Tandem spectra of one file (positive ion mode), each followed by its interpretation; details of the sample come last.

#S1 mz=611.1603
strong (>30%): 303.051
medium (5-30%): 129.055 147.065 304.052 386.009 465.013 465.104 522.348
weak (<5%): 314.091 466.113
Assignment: Level 3: C27H30O16 | [M+H]+ | RUTIN or isomer | CC1OC(OCC2OC(Oc3c(-c4ccc(O)c(O)c4)oc4cc(O)cc(O)c4c3=O)C(O)C(O)C2O)C(O)C(O)C1O. Class: Flavonoids. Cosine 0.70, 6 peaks. Observed at 2.7 min.
Peaks:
- 129.055: C6H9O3+
- 147.065: C6H11O4+
- 303.051: C15H11O7+
- 465.104: C21H21O12+

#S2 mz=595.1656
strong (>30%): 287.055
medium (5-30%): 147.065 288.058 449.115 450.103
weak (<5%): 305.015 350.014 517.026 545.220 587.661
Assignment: The ion is C27H31O15+. Observed at 2.8 min.
Peaks:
- 147.065: C6H11O4+
- 287.055: C15H11O6+
- 305.015: C10H9O11+

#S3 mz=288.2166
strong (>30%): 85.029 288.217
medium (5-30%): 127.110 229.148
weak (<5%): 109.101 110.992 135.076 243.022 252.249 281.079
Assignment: The ion is C15H30NO4+. Likely class: Fatty Acyls. Observed at 3.6 min.
Peaks:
- 85.029: C4H5O2+
- 109.101: C8H13+
- 127.110: C8H15O+
- 288.217: precursor

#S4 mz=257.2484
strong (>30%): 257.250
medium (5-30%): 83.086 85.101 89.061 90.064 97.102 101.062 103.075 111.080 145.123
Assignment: C16H33O2+; most likely C16H32O2 as [M+H]+. No structure assigned. Likely class: Fatty Acyls. Observed at 7.5 min.
Candidates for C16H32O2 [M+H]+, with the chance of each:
- Methyl pentadecanoate, CCCCCCCCCCCCCCC(=O)OC (19%)
- Palmitic acid, CCCCCCCCCCCCCCCC(=O)O (6%)
- 9,13-dimethyltetradecanoic acid, CC(C)CCCC(C)CCCCCCCC(=O)O (5%)
- 2,8,12-trimethyltridecanoic acid, CC(C)CCCC(C)CCCCCC(C)C(=O)O (5%)
- not listed (65%)
Peaks:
- 83.086: C6H11+
- 85.101: C6H13+
- 97.102: C7H13+
- 103.075: C5H11O2+
- 111.080: C7H11O+
- 145.123: C8H17O2+
- 257.250: precursor

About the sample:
Species: Homo sapiens
Acquired on: impact
Study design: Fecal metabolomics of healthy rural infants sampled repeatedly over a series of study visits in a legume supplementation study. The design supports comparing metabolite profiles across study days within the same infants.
Run details: material: feces; clinical group: healthy; extract: ethanol-water (9:1); time: day 6; method: C18 reverse phase, ESI positive, Maxis Impact HD
Project: Malawi Legume Study
Repository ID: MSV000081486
